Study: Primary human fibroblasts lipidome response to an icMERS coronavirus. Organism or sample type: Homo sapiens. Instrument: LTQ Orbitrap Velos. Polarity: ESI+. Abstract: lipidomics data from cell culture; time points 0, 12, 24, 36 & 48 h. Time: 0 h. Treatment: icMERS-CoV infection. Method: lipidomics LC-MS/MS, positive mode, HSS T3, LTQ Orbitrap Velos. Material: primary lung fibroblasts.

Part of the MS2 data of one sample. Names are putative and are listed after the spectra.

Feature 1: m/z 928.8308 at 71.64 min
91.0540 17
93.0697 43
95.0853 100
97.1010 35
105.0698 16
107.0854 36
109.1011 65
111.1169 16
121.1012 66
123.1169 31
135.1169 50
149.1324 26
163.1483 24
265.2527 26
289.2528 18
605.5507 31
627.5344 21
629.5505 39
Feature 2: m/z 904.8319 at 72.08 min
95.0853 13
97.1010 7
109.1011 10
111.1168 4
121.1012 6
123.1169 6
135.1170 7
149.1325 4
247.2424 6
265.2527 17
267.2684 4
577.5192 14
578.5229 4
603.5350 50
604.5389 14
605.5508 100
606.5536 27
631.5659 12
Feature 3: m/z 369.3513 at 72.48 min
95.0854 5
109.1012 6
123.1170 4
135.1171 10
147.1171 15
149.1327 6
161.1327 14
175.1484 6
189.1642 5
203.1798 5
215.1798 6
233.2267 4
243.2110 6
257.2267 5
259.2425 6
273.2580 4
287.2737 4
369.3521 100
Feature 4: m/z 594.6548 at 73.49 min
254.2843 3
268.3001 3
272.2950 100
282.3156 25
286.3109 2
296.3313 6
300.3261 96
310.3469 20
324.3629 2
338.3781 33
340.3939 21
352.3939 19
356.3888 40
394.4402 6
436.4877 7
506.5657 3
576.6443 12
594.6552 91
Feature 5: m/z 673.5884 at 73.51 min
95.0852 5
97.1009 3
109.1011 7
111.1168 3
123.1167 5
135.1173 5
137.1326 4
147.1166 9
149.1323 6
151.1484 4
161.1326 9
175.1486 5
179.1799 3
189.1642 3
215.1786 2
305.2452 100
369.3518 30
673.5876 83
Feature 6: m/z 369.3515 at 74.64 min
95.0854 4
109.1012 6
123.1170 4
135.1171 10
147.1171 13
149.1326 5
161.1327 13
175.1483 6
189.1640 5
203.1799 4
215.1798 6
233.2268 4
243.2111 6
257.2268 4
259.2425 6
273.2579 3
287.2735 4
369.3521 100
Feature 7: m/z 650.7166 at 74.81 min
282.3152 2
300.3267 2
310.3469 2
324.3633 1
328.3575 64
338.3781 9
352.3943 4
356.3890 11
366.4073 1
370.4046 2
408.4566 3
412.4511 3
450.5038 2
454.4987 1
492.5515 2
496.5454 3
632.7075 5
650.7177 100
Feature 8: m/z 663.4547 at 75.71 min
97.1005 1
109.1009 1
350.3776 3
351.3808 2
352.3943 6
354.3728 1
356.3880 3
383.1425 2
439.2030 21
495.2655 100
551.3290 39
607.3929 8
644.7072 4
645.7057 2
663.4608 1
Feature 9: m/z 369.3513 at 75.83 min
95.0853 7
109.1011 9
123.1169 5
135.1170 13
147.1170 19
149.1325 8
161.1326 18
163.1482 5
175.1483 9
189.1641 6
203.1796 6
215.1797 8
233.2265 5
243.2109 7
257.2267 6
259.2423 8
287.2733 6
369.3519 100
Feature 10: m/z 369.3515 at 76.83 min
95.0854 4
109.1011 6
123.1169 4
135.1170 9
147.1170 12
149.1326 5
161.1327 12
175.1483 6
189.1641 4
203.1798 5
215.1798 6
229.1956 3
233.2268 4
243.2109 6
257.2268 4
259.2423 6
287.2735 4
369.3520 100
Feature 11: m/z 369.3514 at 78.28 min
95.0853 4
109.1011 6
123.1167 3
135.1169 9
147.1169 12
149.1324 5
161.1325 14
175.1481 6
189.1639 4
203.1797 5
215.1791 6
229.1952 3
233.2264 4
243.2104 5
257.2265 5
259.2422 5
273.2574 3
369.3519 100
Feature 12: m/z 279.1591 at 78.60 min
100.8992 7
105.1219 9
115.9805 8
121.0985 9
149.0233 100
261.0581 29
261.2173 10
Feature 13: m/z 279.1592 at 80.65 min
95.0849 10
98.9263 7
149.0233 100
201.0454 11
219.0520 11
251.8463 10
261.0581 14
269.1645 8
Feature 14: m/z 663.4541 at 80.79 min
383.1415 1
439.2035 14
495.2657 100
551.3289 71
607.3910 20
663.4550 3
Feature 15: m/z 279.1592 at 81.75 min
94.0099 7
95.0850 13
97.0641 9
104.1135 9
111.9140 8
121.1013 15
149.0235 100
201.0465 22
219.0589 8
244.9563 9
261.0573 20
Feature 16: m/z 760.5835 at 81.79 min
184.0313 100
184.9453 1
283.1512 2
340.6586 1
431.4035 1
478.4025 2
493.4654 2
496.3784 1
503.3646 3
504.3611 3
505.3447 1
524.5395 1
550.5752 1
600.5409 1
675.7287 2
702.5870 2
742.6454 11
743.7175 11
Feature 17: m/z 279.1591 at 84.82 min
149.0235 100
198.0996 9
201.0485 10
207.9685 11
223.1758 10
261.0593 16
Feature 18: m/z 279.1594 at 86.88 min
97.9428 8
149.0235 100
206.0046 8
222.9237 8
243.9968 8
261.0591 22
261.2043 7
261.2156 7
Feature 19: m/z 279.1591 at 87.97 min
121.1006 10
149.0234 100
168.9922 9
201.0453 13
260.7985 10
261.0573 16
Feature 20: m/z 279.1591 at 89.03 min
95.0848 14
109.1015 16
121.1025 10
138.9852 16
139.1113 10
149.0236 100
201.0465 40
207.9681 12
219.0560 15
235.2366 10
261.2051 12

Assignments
1 (928.8308): [M+NH4]+ of TG 56:4, C59H106O6 (rule-based lipid annotation).
Peak formulas, by exact mass: 91.0540: C7H7+ | 93.0697: C7H9+ | 95.0853: C7H11+ | 97.1010: C7H13+ | 105.0698: C8H9+ | 107.0854: C8H11+ | 109.1011: C8H13+ | 111.1169: C8H15+ | 121.1012: C9H13+ | 123.1169: C9H15+ | 135.1169: C10H15+ | 149.1324: C11H17+ | 163.1483: C12H19+ | 265.2527: C18H33O+ | 289.2528: C20H33O+ | 605.5507: C39H73O4+ | 627.5344: C41H71O4+ | 629.5505: C41H73O4+
2 (904.8319): triacylglycerol; TG 54:2; C57H106O6; [M+NH4]+.
Peak formulas, by exact mass: 95.0853: C7H11+ | 97.1010: C7H13+ | 109.1011: C8H13+ | 111.1168: C8H15+ | 121.1012: C9H13+ | 123.1169: C9H15+ | 135.1170: C10H15+ | 247.2424: C18H31+ | 265.2527: C18H33O+ | 577.5192: C37H69O4+ | 603.5350: C39H71O4+ | 605.5508: C39H73O4+ | 631.5659: C41H75O4+
3 (369.3513): Ion formula C27H45+; adduct and structure open. Likely class: Steroids and steroid derivatives.
Peak formulas, by exact mass: 95.0854: C7H11+ | 109.1012: C8H13+ | 123.1170: C9H15+ | 135.1171: C10H15+ | 147.1171: C11H15+ | 149.1327: C11H17+ | 161.1327: C12H17+ | 175.1484: C13H19+ | 189.1642: C14H21+ | 203.1798: C15H23+ | 215.1798: C16H23+ | 233.2267: C17H29+ | 243.2110: C18H27+ | 257.2267: C19H29+ | 259.2425: C19H31+ | 273.2580: C20H33+ (loss of C7H12) | 287.2737: C21H35+ (loss of C6H10) | 369.3521: C27H45+ precursor
4 (594.6548): Ion formula C40H84NO+; adduct and structure open. Likely class: Organonitrogen compounds.
Peak formulas, by exact mass: 272.2950: C17H38NO+ | 282.3156: C19H40N+ | 296.3313: C20H42N+ | 300.3261: C19H42NO+ | 310.3469: C21H44N+ | 338.3781: C23H48N+ | 340.3939: C23H50N+ | 352.3939: C24H50N+ | 356.3888: C23H50NO+ | 394.4402: C27H56N+ | 436.4877: C30H62N+ | 576.6443: C40H82N+ (loss of H2O) | 594.6552: C40H84NO+ precursor
5 (673.5884): Ion C45H78NaO2+, likely [M+Na]+ of C45H78O2; structure open. Likely class: Steroids and steroid derivatives. (p = 0.95).
Peak formulas, by exact mass: 95.0852: C7H11+ | 109.1011: C8H13+ | 123.1167: C9H15+ | 135.1173: C10H15+ | 147.1166: C11H15+ | 149.1323: C11H17+ | 161.1326: C12H17+ | 175.1486: C13H19+ | 305.2452: C18H34NaO2+ | 369.3518: C27H45+ | 673.5876: C45H78NaO2+ precursor
6 (369.3515): Ion formula C27H45+; adduct and structure open. Likely class: Steroids and steroid derivatives. (p = 1.00).
Peak formulas, by exact mass: 95.0854: C7H11+ | 109.1012: C8H13+ | 123.1170: C9H15+ | 135.1171: C10H15+ | 147.1171: C11H15+ | 149.1326: C11H17+ | 161.1327: C12H17+ | 175.1483: C13H19+ | 189.1640: C14H21+ | 203.1799: C15H23+ | 215.1798: C16H23+ | 233.2268: C17H29+ | 243.2111: C18H27+ | 257.2268: C19H29+ | 259.2425: C19H31+ | 273.2579: C20H33+ (loss of C7H12) | 287.2735: C21H35+ (loss of C6H10) | 369.3521: C27H45+ precursor
7 (650.7166): Ion formula probably C44H92NO+.
Peak formulas, by exact mass: 328.3575: C21H46NO+ | 338.3781: C23H48N+ | 352.3943: C24H50N+ | 356.3890: C23H50NO+ | 408.4566: C28H58N+ | 412.4511: C27H58NO+ | 496.5454: C33H70NO+ | 632.7075: C44H90N+ (loss of H2O) | 650.7177: C44H92NO+ precursor
8 (663.4547): C42H63O4P, seen as [M+H]+. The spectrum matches Tris(2,4-di-tert-butylphenyl)phosphate, CC(C)(C)c1ccc(OP(=O)(Oc2ccc(C(C)(C)C)cc2C(C)(C)C)Oc2ccc(C(C)(C)C)cc2C(C)(C)C)c(C(C)(C)C)c1 (MSI level 2). Class: Organic acids and derivatives > Organic phosphoric acids and derivatives.
Peak formulas, by exact mass: 439.2030: C26H32O4P+ | 495.2655: C30H40O4P+ | 551.3290: C34H48O4P+ | 607.3929: C38H56O4P+ (loss of C4H8) | 663.4608: C42H64O4P+ precursor
9 (369.3513): Ion formula C27H45+; adduct and structure open. Likely class: Steroids and steroid derivatives. (p = 1.00).
Peak formulas, by exact mass: 95.0853: C7H11+ | 109.1011: C8H13+ | 123.1169: C9H15+ | 135.1170: C10H15+ | 147.1170: C11H15+ | 149.1325: C11H17+ | 161.1326: C12H17+ | 163.1482: C12H19+ | 175.1483: C13H19+ | 189.1641: C14H21+ | 203.1796: C15H23+ | 215.1797: C16H23+ | 233.2265: C17H29+ | 243.2109: C18H27+ | 257.2267: C19H29+ | 259.2423: C19H31+ | 287.2733: C21H35+ (loss of C6H10) | 369.3519: C27H45+ precursor
10 (369.3515): Ion formula C27H45+; adduct and structure open. Likely class: Steroids and steroid derivatives.
Peak formulas, by exact mass: 95.0854: C7H11+ | 109.1011: C8H13+ | 123.1169: C9H15+ | 135.1170: C10H15+ | 147.1170: C11H15+ | 149.1326: C11H17+ | 161.1327: C12H17+ | 175.1483: C13H19+ | 189.1641: C14H21+ | 203.1798: C15H23+ | 215.1798: C16H23+ | 229.1956: C17H25+ | 233.2268: C17H29+ | 243.2109: C18H27+ | 257.2268: C19H29+ | 259.2423: C19H31+ | 287.2735: C21H35+ (loss of C6H10) | 369.3520: C27H45+ precursor
11 (369.3514): Ion formula C27H45+; adduct and structure open. Likely class: Steroids and steroid derivatives.
Peak formulas, by exact mass: 95.0853: C7H11+ | 109.1011: C8H13+ | 123.1167: C9H15+ | 135.1169: C10H15+ | 147.1169: C11H15+ | 149.1324: C11H17+ | 161.1325: C12H17+ | 175.1481: C13H19+ | 189.1639: C14H21+ | 203.1797: C15H23+ | 215.1791: C16H23+ | 229.1952: C17H25+ | 233.2264: C17H29+ | 243.2104: C18H27+ | 257.2265: C19H29+ | 259.2422: C19H31+ | 273.2574: C20H33+ (loss of C7H12) | 369.3519: C27H45+ precursor
12 (279.1591): Ion C16H23O4+, likely [M+H]+ of C16H22O4; structure open. Likely class: Benzene and substituted derivatives.
Peak formulas, by exact mass: 149.0233: C8H5O3+
Candidates for C16H22O4 [M+H]+, with the chance of each: 35% Dibutyl phthalate, CCCCOC(=O)c1ccccc1C(=O)OCCCC | 5% Diisobutyl phthalate, CC(C)COC(=O)c1ccccc1C(=O)OCC(C)C | 5% Octyl hydrogen phthalate, CCCCCCCCOC(=O)c1ccccc1C(=O)O | 3% 2-Methyl butyl propyl phthalate, CCCOC(=O)c1ccccc1C(=O)OCC(C)CC | 52% not listed
13 (279.1592): Ion C16H23O4+, likely [M+H]+ of C16H22O4; structure open. Likely class: Benzene and substituted derivatives.
Peak formulas, by exact mass: 95.0849: C7H11+ | 149.0233: C8H5O3+
Candidates for C16H22O4 [M+H]+, with the chance of each: 35% Dibutyl phthalate, CCCCOC(=O)c1ccccc1C(=O)OCCCC | 6% Diisobutyl phthalate, CC(C)COC(=O)c1ccccc1C(=O)OCC(C)C | 4% Octyl hydrogen phthalate, CCCCCCCCOC(=O)c1ccccc1C(=O)O | 3% 2-Methyl butyl propyl phthalate, CCCOC(=O)c1ccccc1C(=O)OCC(C)CC | 52% not listed
14 (663.4541): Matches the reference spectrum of Tris(2,4-di-tert-butylphenyl)phosphate. Formula C42H63O4P, ion [M+H]+, structure CC(C)(C)c1ccc(OP(=O)(Oc2ccc(C(C)(C)C)cc2C(C)(C)C)Oc2ccc(C(C)(C)C)cc2C(C)(C)C)c(C(C)(C)C)c1. Belongs to Organic acids and derivatives > Organic phosphoric acids and derivatives.
Peak formulas, by exact mass: 383.1415: C22H24O4P+ | 439.2035: C26H32O4P+ | 495.2657: C30H40O4P+ | 551.3289: C34H48O4P+ | 607.3910: C38H56O4P+ (loss of C4H8) | 663.4550: C42H64O4P+ precursor
15 (279.1592): Ion C16H23O4+, likely [M+H]+ of C16H22O4; structure open. Likely class: Benzene and substituted derivatives. (p = 0.96).
Peak formulas, by exact mass: 95.0850: C7H11+ | 97.0641: C6H9O+ | 121.1013: C9H13+ | 149.0235: C8H5O3+
Candidates for C16H22O4 [M+H]+, with the chance of each: 35% Dibutyl phthalate, CCCCOC(=O)c1ccccc1C(=O)OCCCC | 65% not listed
16 (760.5835): Ion formula C42H83NO8P+; adduct and structure open. Likely class: Glycerophospholipids. (p = 0.94)
17 (279.1591): Ion C16H23O4+, likely [M+H]+ of C16H22O4; structure open. Likely class: Benzene and substituted derivatives. (p = 0.93).
Peak formulas, by exact mass: 149.0235: C8H5O3+
Candidates for C16H22O4 [M+H]+, with the chance of each: 30% Octyl hydrogen phthalate, CCCCCCCCOC(=O)c1ccccc1C(=O)O | 6% Diisobutyl phthalate, CC(C)COC(=O)c1ccccc1C(=O)OCC(C)C | 6% Dibutyl phthalate, CCCCOC(=O)c1ccccc1C(=O)OCCCC | 58% not listed
18 (279.1594): Ion C16H23O4+, likely [M+H]+ of C16H22O4; structure open. Likely class: Benzene and substituted derivatives. (p = 0.91).
Peak formulas, by exact mass: 149.0235: C8H5O3+
Candidates for C16H22O4 [M+H]+, with the chance of each: 21% Octyl hydrogen phthalate, CCCCCCCCOC(=O)c1ccccc1C(=O)O | 6% Diisobutyl phthalate, CC(C)COC(=O)c1ccccc1C(=O)OCC(C)C | 5% Dibutyl phthalate, CCCCOC(=O)c1ccccc1C(=O)OCCCC | 68% not listed
19 (279.1591): Ion C16H23O4+, likely [M+H]+ of C16H22O4; structure open. Likely class: Benzene and substituted derivatives. (p = 0.96).
Peak formulas, by exact mass: 121.1006: C9H13+ | 149.0234: C8H5O3+
Candidates for C16H22O4 [M+H]+, with the chance of each: 30% Dibutyl phthalate, CCCCOC(=O)c1ccccc1C(=O)OCCCC | 6% Diisobutyl phthalate, CC(C)COC(=O)c1ccccc1C(=O)OCC(C)C | 5% Octyl hydrogen phthalate, CCCCCCCCOC(=O)c1ccccc1C(=O)O | 59% not listed
20 (279.1591): Ion C16H23O4+, likely [M+H]+ of C16H22O4; structure open. Likely class: Benzene and substituted derivatives.
Peak formulas, by exact mass: 95.0848: C7H11+ | 109.1015: C8H13+ | 139.1113: C9H15O+ | 149.0236: C8H5O3+
Candidates for C16H22O4 [M+H]+, with the chance of each: 35% Dibutyl phthalate, CCCCOC(=O)c1ccccc1C(=O)OCCCC | 4% Diisobutyl phthalate, CC(C)COC(=O)c1ccccc1C(=O)OCC(C)C | 4% Octyl hydrogen phthalate, CCCCCCCCOC(=O)c1ccccc1C(=O)O | 57% not listed
